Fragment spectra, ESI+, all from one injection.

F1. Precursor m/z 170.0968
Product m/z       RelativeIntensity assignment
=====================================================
170.097           100               C12H12N+ precursor
92.050            16                C6H6N+ (loss of C6H6)
93.058            13                C6H7N+•
164.984           5
165.832           3
What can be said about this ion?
Composition C12H12N+; not identified further. Confidence 1.00. RT = 4.0 min

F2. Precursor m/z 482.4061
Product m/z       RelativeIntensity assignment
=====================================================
89.060            100
133.086           48
283.176           14                C12H27O7+ (loss of C13H29N)
177.112           12
227.964           4
107.071           4
52.013            3
127.142           3
203.237           3
249.090           3
What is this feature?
Ion C25H56NO7+, likely [M+NH4]+ of C25H52O7; structure open. Confidence 0.92. RT = 12.3 min.
Chance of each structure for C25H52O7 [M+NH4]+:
  0.28 CCCCCCCCCCCCCOCCOCCOCCOCCOCCOCCO
  0.06 CCCCCCCCCCCC(C)OCCOCCOCCOCCOCCOCCO (in silico)
  0.66 none of these

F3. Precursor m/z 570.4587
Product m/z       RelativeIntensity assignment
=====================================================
89.060            100               C4H9O2+
133.086           53                C6H13O3+
177.112           13
219.963           12
219.989           10
324.403           5
404.893           4
71.086            4                 C5H11+
What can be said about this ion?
Ion C29H64NO9+, likely [M+NH4]+ of C29H60O9; structure open. Confidence 0.93. RT = 12.3 min.
Chance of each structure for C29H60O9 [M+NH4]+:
  0.26 CCCCCCCCCCCC(C)OCCOCCOCCOCCOCCOCCOCCOCCO
  0.14 CCCCCCCCCCCCCOCCOCCOCCOCCOCCOCCOCCOCCO
  0.04 CCCCCCCCCCC(CC)OCCOCCOCCOCCOCCOCCOCCOCCO (in silico)
  0.03 CCCCCCC(CCCCCC)OCCOCCOCCOCCOCCOCCOCCOCCO (in silico)
  0.53 none of these

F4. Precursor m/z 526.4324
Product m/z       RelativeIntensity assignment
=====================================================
89.060            100
133.086           48
177.112           11
327.202           6                 C14H31O8+ (loss of C13H29N)
239.149           3
57.070            3
212.028           3
107.071           3
104.927           3
76.046            3
54.085            3
Identity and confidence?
Ion C27H60NO8+, likely [M+NH4]+ of C27H56O8; structure open. Likely class: Organooxygen compounds. Confidence 0.97. RT = 12.3 min.
Chance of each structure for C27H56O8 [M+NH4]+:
  0.19 CCCCCCCCCCCCCOCCOCCOCCOCCOCCOCCOCCO
  0.10 CCCCCCCCCCCC(C)OCCOCCOCCOCCOCCOCCOCCO (in silico)
  0.71 none of these

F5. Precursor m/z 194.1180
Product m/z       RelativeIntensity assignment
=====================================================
194.118           100               C11H16NO2+ precursor
135.044           77                C8H7O2+ (loss of C3H9N)
58.066            29                C3H8N+ (loss of C8H8O2)
149.060           8                 C9H9O2+ (loss of C2H7N)
157.084           6
132.123           6
51.006            5
Annotation?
Ion C11H16NO2+, likely [M+H]+ of C11H15NO2; structure open. Confidence 0.94. RT = 10.3 min.
Chance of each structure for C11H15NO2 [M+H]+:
  0.13 1,3-Benzodioxolylbutanamine, CCC(N)Cc1ccc2c(c1)OCO2
  0.04 CNC(C)Cc1cccc(C(=O)O)c1 (in silico)
  0.03 3-[[ethyl(methyl)amino]methyl]benzoic acid, CCN(C)Cc1cccc(C(=O)O)c1
  0.80 none of these

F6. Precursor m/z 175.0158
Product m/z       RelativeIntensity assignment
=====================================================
175.016           100               C6H8O4P+ precursor
95.050            39                C6H7O+ (piece *Oc1ccccc1)
53.039            14                C4H5+ (loss of C2H3O4P)
105.045           12
77.039            3                 C6H5+ phenyl
157.005           2                 C6H6O3P+ (loss of H2O)
51.024            1
98.985            1
81.034            1
55.019            1
133.102           1
119.086           1
90.096            1
168.849           1
86.917            1
What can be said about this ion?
Neutral formula C6H7O4P ([M+H]+); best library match Phenylphosphoric acid, SMILES O=P(O)(O)Oc1ccccc1. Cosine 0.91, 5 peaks. RT = 10.8 min

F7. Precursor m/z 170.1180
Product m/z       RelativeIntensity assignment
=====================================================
97.102            100               C7H13+ (loss of C2H3NO2)
83.086            89                C6H11+ (loss of C3H5NO2)
125.097           80                C8H13O+ (loss of CH3NO)
107.086           69                C8H11+ (loss of CH5NO2)
55.055            57                C4H7+ (loss of C5H9NO2)
79.055            42                C6H7+ (loss of C3H9NO2)
124.113           41                C8H14N+ (loss of CH2O2)
170.117           36                C9H16NO2+ precursor
67.055            29                C5H7+ (loss of C4H9NO2)
135.081           28                C9H11O+ (loss of H2O + NH3)
93.071            22                C7H9+ (loss of C2H7NO2)
142.123           21
86.061            17                C4H8NO+ (loss of C5H8O)
57.071            16
81.071            16                C6H9+ (loss of C3H7NO2)
100.113           15                C6H14N+ (loss of C3H2O2)
69.034            14                C4H5O+ (loss of C5H11NO)
153.091           11
Identity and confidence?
Level 3: related to the [M+H-H2O]+ ion of Azelaic acid, O=C(O)CCCCCCCC(=O)O, with +HN -O (-0.9840 Da). That gives C9H16NO2+. The formula is firmer than the structure. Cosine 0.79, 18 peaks. RT = 4.7 min

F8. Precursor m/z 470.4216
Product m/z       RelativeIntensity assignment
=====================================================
270.243           100               C16H32NO2+
88.076            14                C4H10NO+
227.201           9
106.087           6                 C4H12NO2+
226.217           4                 C14H28NO+
288.253           3
57.071            2
303.322           2
70.066            2
Annotation?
Composition C28H56NO4+; not identified further. Likely class: Fatty Acyls. Confidence 1.00. RT = 14.2 min

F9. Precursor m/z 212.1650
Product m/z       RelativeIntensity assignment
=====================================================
166.160           100               C11H20N+ (loss of CH2O2)
83.086            93                C6H11+ (loss of C6H11NO2)
212.165           91                C12H22NO2+ precursor
149.133           87                C11H17+ (loss of CH5NO2)
69.071            80                C5H9+ (loss of C7H13NO2)
81.071            56                C6H9+ (loss of C6H13NO2)
93.071            42                C7H9+ (loss of C5H13NO2)
107.086           33                C8H11+ (loss of C4H11NO2)
67.055            31                C5H7+ (loss of C7H15NO2)
55.055            28                C4H7+ (loss of C8H15NO2)
95.086            24                C7H11+ (loss of C5H11NO2)
121.101           24                C9H13+ (loss of C3H9NO2)
184.170           23
97.065            23                C6H9O+ (loss of C6H13NO)
167.143           23
111.081           23                C7H11O+ (loss of C5H11NO)
57.071            17                C4H9+ (loss of C8H13NO2)
79.055            16                C6H7+ (loss of C6H15NO2)
Annotation?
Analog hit: Dodecanedioic acid | O=C(O)CCCCCCCCCCC(=O)O | [M+H-H2O]+ | delta -0.9840 | +HN -O. That gives C12H22NO2+. Probably O replaced by NH (such as acid to amide); the site is not known. The formula is firmer than the structure. RT = 7.7 min

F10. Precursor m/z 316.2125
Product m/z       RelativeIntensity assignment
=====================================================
102.092           100               C5H12NO+
123.117           23                C9H15+ (loss of C7H15NO5)
316.212           17                C16H30NO5+ precursor
81.071            9                 C6H9+
62.061            7                 C2H8NO+
115.039           5                 C5H7O3+
128.107           4                 C7H14NO+ (loss of C9H16O4)
84.081            4                 C5H10N+
95.086            1
184.170           1
67.055            1
133.050           1
58.066            1
What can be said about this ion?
Ion C16H30NO5+, likely [M+H]+ of C16H29NO5; structure open. Confidence 0.91. RT = 2.6 min.
Chance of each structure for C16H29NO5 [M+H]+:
  0.11 COC(=O)CCC(=O)OCCN1C(C)(C)CC(O)CC1(C)C
  0.03 CC1(C)CC(OC(=O)CCCC(=O)O)CC(C)(C)N1CCO (in silico)
  0.03 COC(=O)CCC(=O)OC1CC(C)(C)N(CCO)C(C)(C)C1 (in silico)
  0.83 none of these

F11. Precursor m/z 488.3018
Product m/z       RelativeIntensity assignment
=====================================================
74.097            100               C4H12N+
119.086           25                C9H11+
57.071            11                C4H9+
135.081           5                 C9H11O+
107.086           1
69.034            1
What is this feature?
Level 4: C28H42NO6+. RT = 10.9 min

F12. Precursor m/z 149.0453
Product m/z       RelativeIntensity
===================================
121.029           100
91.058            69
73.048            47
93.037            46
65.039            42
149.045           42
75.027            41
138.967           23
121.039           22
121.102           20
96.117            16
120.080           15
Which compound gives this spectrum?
No confident match or formula. RT = 12.1 min

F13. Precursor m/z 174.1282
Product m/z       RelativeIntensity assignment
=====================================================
174.128           100               C12H16N+ precursor
132.081           24                C9H10N+ (loss of C3H6)
145.089           11                C10H11N+•
118.066           10                C8H8N+ (loss of C4H8)
159.104           6
144.081           5                 C10H10N+ (loss of C2H6)
Best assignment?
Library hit: 2,2,4-Trimethyl-1,2-dihydroquinoline; C12H15N; [M+H]+; CC1=CC(C)(C)Nc2ccccc21. No standard was run, so an isomer is possible. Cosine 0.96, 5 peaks. RT = 9.4 min

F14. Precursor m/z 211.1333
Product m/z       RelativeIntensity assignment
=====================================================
123.081           100               C8H11O+ (loss of C4H8O2)
211.133           81                C12H19O3+ precursor
153.091           72                C9H13O2+ (loss of C3H6O)
111.045           22                C6H7O2+ (loss of C6H12O)
71.050            13                C4H7O+ (loss of C8H12O2)
151.112           12                C10H15O+ (loss of C2H4O2)
125.096           11                C8H13O+ (loss of C4H6O2)
165.128           11                C11H17O+ (loss of CH2O2)
193.123           7                 C12H17O2+ (loss of H2O)
95.086            6                 C7H11+ (loss of C5H8O3)
205.928           3
127.076           3
109.064           3
123.117           3
141.091           3
125.883           3
108.129           3
Identity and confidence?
Composition C12H19O3+; not identified further. Confidence 1.00. RT = 7.9 min

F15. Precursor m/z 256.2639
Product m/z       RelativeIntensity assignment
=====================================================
256.264           100               C16H34NO+ precursor
88.076            17                C4H10NO+ (loss of C12H24)
57.071            10                C4H9+ (loss of C12H25NO)
102.092           10                C5H12NO+ (loss of C11H22)
71.086            4                 C5H11+ (loss of C11H23NO)
74.061            4                 C3H8NO+ (loss of C13H26)
116.107           3                 C6H14NO+ (loss of C10H20)
69.071            2                 C5H9+ (loss of C11H25NO)
83.086            2                 C6H11+ (loss of C10H23NO)
85.102            2                 C6H13+ (loss of C10H21NO)
64.064            1
130.123           1                 C7H16NO+ (loss of C9H18)
71.050            1                 C4H7O+ (loss of C12H27N)
97.102            1                 C7H13+ (loss of C9H21NO)
186.184           1
100.076           1                 C5H10NO+ (loss of C11H24)
55.055            1
144.138           1                 C8H18NO+ (loss of C8H16)
Which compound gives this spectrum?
[M+H]+, C16H33NO, CCCCCCCCCCCCCCCC(N)=O, Palmitamide [level 2] Chain, branch and double-bond positions are not determined. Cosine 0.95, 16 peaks. RT = 12.4 min

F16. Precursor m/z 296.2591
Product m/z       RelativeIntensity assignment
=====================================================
57.071            100               C4H9+
95.086            92                C7H11+
81.071            87                C6H9+
109.102           66                C8H13+ (loss of C10H21NO2)
67.055            63                C5H7+
279.233           58                C18H31O2+ (loss of NH3)
127.112           50                C8H15O+ (loss of C10H19NO)
69.071            37                C5H9+
135.117           32                C10H15+ (loss of C8H19NO2)
93.071            26                C7H9+
123.117           25                C9H15+ (loss of C9H19NO2)
169.122           24                C10H17O2+ (loss of C8H17N)
121.102           22                C9H13+ (loss of C9H21NO2)
83.086            21                C6H11+
107.086           20                C8H11+ (loss of C10H23NO2)
79.055            19                C6H7+
125.096           16                C8H13O+ (loss of C10H21NO)
55.055            14                C4H7+
Annotation?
Composition C18H34NO2+; not identified further. Confidence 1.00. RT = 11.5 min

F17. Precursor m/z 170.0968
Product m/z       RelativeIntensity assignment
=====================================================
170.097           100               C12H12N+ precursor
92.050            14                C6H6N+ (loss of C6H6)
93.058            14                C6H7N+•
164.985           6
85.950            3
103.863           3
Identity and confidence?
Composition C12H12N+; not identified further. Confidence 1.00. RT = 2.1 min

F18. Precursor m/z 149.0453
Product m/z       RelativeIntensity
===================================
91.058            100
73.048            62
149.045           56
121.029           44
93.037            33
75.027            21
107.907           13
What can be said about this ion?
Unassigned. RT = 6.0 min

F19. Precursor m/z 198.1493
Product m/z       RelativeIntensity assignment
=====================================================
69.071            100               C5H9+ (loss of C6H11NO2)
135.117           87                C10H15+ (loss of CH5NO2)
198.149           71                C11H20NO2+ precursor
152.144           55                C10H18N+ (loss of CH2O2)
107.086           45                C8H11+ (loss of C3H9NO2)
153.128           42                C10H17O+ (loss of CH3NO)
97.065            32                C6H9O+ (loss of C5H11NO)
93.071            32                C7H9+ (loss of C4H11NO2)
83.086            28                C6H11+ (loss of C5H9NO2)
79.055            23                C6H7+ (loss of C5H13NO2)
95.086            22                C7H11+ (loss of C4H9NO2)
111.117           21                C8H15+ (loss of C3H5NO2)
81.070            21                C6H9+ (loss of C5H11NO2)
170.154           20                C10H20NO+ (loss of CO)
57.071            19                C4H9+ (loss of C7H11NO2)
67.055            18                C5H7+ (loss of C6H13NO2)
100.076           15                C5H10NO+ (loss of C6H10O)
86.060            15                C4H8NO+ (loss of C7H12O)
Identity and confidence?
Composition C11H20NO2+; not identified further. Confidence 1.00. RT = 6.8 min

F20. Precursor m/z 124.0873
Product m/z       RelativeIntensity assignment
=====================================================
124.087           100               C6H10N3+ precursor
83.061            12                C4H7N2+ (loss of C2H3N)
73.029            5
92.940            5
What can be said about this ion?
Composition C6H10N3+; not identified further. Confidence 0.98. RT = 11.7 min

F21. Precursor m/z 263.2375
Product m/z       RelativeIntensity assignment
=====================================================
81.071            100               C6H9+ (loss of C12H22O)
95.086            98                C7H11+ (loss of C11H20O)
109.102           69                C8H13+ (loss of C10H18O)
67.055            64                C5H7+ (loss of C13H24O)
263.237           49                C18H31O+ precursor
123.117           29                C9H15+ (loss of C9H16O)
245.228           18                C18H29+ (loss of H2O)
121.102           17                C9H13+ (loss of C9H18O)
107.086           16                C8H11+ (loss of C10H20O)
93.071            16                C7H9+ (loss of C11H22O)
69.071            16                C5H9+ (loss of C13H22O)
133.101           14                C10H13+ (loss of C8H18O)
83.086            13                C6H11+ (loss of C12H20O)
105.070           11                C8H9+ (loss of C10H22O)
79.055            11                C6H7+ (loss of C12H24O)
221.816           10
147.117           10                C11H15+ (loss of C7H16O)
135.117           10                C10H15+ (loss of C8H16O)
What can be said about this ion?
Composition C18H31O+; not identified further. Confidence 1.00. RT = 12.3 min

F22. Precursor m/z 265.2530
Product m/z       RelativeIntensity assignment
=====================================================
69.071            100               C5H9+ (loss of C13H24O)
83.086            84                C6H11+ (loss of C12H22O)
97.102            64                C7H13+ (loss of C11H20O)
95.086            60                C7H11+ (loss of C11H22O)
81.071            59                C6H9+ (loss of C12H24O)
265.253           49                C18H33O+ precursor
55.055            46                C4H7+
109.102           40                C8H13+ (loss of C10H20O)
135.117           35                C10H15+ (loss of C8H18O)
121.102           35                C9H13+ (loss of C9H20O)
57.071            34                C4H9+
67.055            32                C5H7+ (loss of C13H26O)
247.243           26                C18H31+ (loss of H2O)
111.118           24                C8H15+ (loss of C10H18O)
93.071            24                C7H9+ (loss of C11H24O)
149.133           21                C11H17+ (loss of C7H16O)
71.086            18                C5H11+ (loss of C13H22O)
217.846           17
Which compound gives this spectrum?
Composition C18H33O+; not identified further. Likely class: Fatty Acyls. Confidence 1.00. RT = 12.6 min

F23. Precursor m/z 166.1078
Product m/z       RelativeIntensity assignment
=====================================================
166.108           100               C6H16NO4+ precursor
118.087           86                C5H12NO2+ (loss of CH4O2)
124.087           18
74.061            13                C3H8NO+ (loss of C3H8O3)
56.050            12                C3H6N+ (loss of C3H10O4)
122.082           7                 C4H12NO3+ (loss of C2H4O)
154.892           5
85.088            5
Annotation?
Composition C6H16NO4+; not identified further. Likely class: Organonitrogen compounds. Confidence 1.00. RT = 14.2 min.
Chance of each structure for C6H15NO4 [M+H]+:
  0.51 2-hydroxy-N,N-bis(2-hydroxyethyl)ethanamine oxide, [O-][N+](CCO)(CCO)CCO
  0.49 none of these

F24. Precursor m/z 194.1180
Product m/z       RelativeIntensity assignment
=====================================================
194.118           100               C11H16NO2+ precursor
135.044           86                C8H7O2+ (loss of C3H9N)
58.066            24                C3H8N+ (loss of C8H8O2)
128.863           5
Annotation?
Ion C11H16NO2+, likely [M+H]+ of C11H15NO2; structure open. Confidence 0.92. RT = 11.8 min.
Chance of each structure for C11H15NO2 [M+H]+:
  0.13 1,3-Benzodioxolylbutanamine, CCC(N)Cc1ccc2c(c1)OCO2
  0.07 CNC(C)Cc1cccc(C(=O)O)c1 (in silico)
  0.05 3-[[ethyl(methyl)amino]methyl]benzoic acid, CCN(C)Cc1cccc(C(=O)O)c1
  0.75 none of these

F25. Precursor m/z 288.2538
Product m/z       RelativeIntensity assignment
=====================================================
106.087           100               C4H12NO2+ (loss of C12H22O)
88.076            66                C4H10NO+
227.201           23                C14H27O2+ (loss of C2H7NO)
70.066            15                C4H8N+
57.071            6                 C4H9+
288.254           4                 C16H34NO3+ precursor
270.243           3                 C16H32NO2+ (loss of H2O)
71.086            3                 C5H11+
95.086            2                 C7H11+ (loss of C9H23NO3)
81.071            2                 C6H9+
109.102           1                 C8H13+ (loss of C8H21NO3)
85.102            1                 C6H13+
67.055            1                 C5H7+
Identity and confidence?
[M+H]+ of Lauryl diethanolamide (C16H33NO3); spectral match. CCCCCCCCCCCC(=O)N(CCO)CCO Chain isomers are possible. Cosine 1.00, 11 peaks. RT = 10.9 min

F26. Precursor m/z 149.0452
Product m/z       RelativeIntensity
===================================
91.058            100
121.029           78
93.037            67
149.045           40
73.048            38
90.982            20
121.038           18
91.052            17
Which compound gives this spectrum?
Unknown. RT = 13.0 min

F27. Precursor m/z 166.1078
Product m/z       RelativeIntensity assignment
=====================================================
166.108           100               C6H16NO4+ precursor
118.087           87                C5H12NO2+ (loss of CH4O2)
124.087           19
56.050            12                C3H6N+ (loss of C3H10O4)
74.060            8                 C3H8NO+ (loss of C3H8O3)
58.066            7                 C3H8N+ (loss of C3H8O4)
74.901            5
What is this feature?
Composition C6H16NO4+; not identified further. Confidence 1.00. RT = 13.0 min.
Chance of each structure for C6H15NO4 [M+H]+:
  0.37 2-hydroxy-N,N-bis(2-hydroxyethyl)ethanamine oxide, [O-][N+](CCO)(CCO)CCO
  0.63 none of these

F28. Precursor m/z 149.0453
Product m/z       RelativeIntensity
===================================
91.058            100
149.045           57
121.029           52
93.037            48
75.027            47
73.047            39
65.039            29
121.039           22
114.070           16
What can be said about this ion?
Unassigned. RT = 14.1 min

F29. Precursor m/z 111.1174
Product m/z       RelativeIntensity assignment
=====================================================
69.071            100               C5H9+ (loss of C3H6)
55.055            35                C4H7+ (loss of C4H8)
83.086            5                 C6H11+ (loss of C2H4)
What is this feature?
Composition C8H15+; not identified further. Confidence 1.00. RT = 12.2 min

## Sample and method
MS platform: Q Exactive HF
Study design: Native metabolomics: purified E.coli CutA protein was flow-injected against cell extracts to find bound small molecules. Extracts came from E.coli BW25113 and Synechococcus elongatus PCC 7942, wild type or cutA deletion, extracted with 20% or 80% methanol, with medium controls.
Extract: 80% methanol
Run type: medium control
Treatment: CutA protein flow injection
Medium: LB
Study: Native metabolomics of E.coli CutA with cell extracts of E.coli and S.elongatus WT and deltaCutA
Keywords: CutA, native metabolomics
